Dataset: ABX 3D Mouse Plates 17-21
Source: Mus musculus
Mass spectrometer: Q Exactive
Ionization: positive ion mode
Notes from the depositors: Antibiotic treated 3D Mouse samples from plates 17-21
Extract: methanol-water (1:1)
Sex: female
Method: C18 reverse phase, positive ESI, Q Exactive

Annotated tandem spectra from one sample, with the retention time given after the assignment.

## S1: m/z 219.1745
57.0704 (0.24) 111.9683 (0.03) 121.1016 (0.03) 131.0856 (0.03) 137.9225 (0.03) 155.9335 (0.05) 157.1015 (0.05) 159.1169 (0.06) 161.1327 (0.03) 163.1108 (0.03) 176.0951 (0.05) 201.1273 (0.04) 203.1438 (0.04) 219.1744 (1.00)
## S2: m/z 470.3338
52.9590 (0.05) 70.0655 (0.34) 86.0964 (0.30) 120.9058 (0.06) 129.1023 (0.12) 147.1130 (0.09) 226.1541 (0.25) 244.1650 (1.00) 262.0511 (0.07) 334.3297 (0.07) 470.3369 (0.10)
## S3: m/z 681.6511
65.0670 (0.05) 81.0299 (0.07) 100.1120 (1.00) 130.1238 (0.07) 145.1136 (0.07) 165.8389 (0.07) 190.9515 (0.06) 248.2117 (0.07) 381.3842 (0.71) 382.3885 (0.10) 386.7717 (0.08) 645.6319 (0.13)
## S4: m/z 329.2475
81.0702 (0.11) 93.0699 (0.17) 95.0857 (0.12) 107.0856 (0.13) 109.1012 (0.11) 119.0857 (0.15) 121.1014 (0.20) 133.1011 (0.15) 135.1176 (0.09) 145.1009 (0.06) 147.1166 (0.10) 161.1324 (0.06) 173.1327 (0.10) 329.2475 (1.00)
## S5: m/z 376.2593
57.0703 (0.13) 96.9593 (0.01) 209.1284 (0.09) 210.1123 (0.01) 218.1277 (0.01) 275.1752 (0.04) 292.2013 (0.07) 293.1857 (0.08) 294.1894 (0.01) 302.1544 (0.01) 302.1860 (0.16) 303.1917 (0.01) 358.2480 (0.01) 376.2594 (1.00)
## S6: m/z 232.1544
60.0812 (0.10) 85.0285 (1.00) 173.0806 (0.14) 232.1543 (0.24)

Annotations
S1 (219.1745): The ion is C15H23O+. tR 6.56 min.
Annotated peaks: 219.1744 C15H23O+ (precursor); 203.1438 C14H19O+ loss of CH4; 163.1108 C11H15O+ loss of C4H8; 161.1327 C12H17+ loss of C3H6O; 159.1169 C12H15+ loss of C3H8O; 157.1015 C12H13+ loss of C3H10O; 131.0856 C10H11+ loss of C5H12O; 121.1016 C9H13+ loss of C6H10O; 57.0704 C4H9+
S2 (470.3338): Likely formula C23H43N5O5 ([M+H]+, ion C23H44N5O5+). Likely class: Polypeptides. tR 2.43 min.
Annotated peaks: 470.3369 C23H44N5O5+ (precursor); 244.1650 C11H22N3O3+; 226.1541 C11H20N3O2+; 147.1130 C6H15N2O2+; 129.1023 C6H13N2O+; 86.0964 C5H12N+; 70.0655 C4H8N+
S3 (681.6511): The ion is C42H85N2O4+. tR 8.95 min.
Annotated peaks: 381.3842 C24H49N2O+; 100.1120 C6H14N+
Candidates for C42H84N2O4 [M+H]+, with the chance of each: CCCCCCC(O)CCCCCCCCCCC(=O)NCCCCCCNC(=O)CCCCCCCCCCC(O)CCCCCC, p=12%; something else, p=88%
S4 (329.2475): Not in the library, but it fragments like 2-Androstenone (CC12CCC3C(CCC4CC=CCC43C)C1CCC2=O) offset by +56.0262 = +C3H4O. That gives C22H32O2 ([M+H]+). The formula is firmer than the structure. tR 7.72 min.
Annotated peaks: 329.2475 C22H33O2+ (precursor); 173.1327 C13H17+; 161.1324 C12H17+; 147.1166 C11H15+; 145.1009 C11H13+; 135.1176 C10H15+; 133.1011 C10H13+; 121.1014 C9H13+; 119.0857 C9H11+; 109.1012 C8H13+; 107.0856 C8H11+; 95.0857 C7H11+; 93.0699 C7H9+; 81.0702 C6H9+
S5 (376.2593): The ion is C21H34N3O3+. Likely class: Benzene and substituted derivatives. Estimated probability 0.93. tR 5.33 min.
Annotated peaks: 376.2594 C21H34N3O3+ (precursor); 358.2480 C21H32N3O2+ loss of H2O; 302.1860 C17H24N3O2+ loss of C4H10O; 293.1857 C16H25N2O3+ loss of C5H9N; 292.2013 C16H26N3O2+ loss of C5H8O; 275.1752 C16H23N2O2+; 210.1123 C11H16NO3+; 209.1284 C11H17N2O2+; 57.0703 C4H9+
S6 (232.1544): The ion is C11H22NO4+. Likely class: Fatty Acyls. tR 0.59 min.
Annotated peaks: 232.1543 C11H22NO4+ (precursor); 173.0806 C8H13O4+ loss of C3H9N; 85.0285 C4H5O2+; 60.0812 C3H10N+
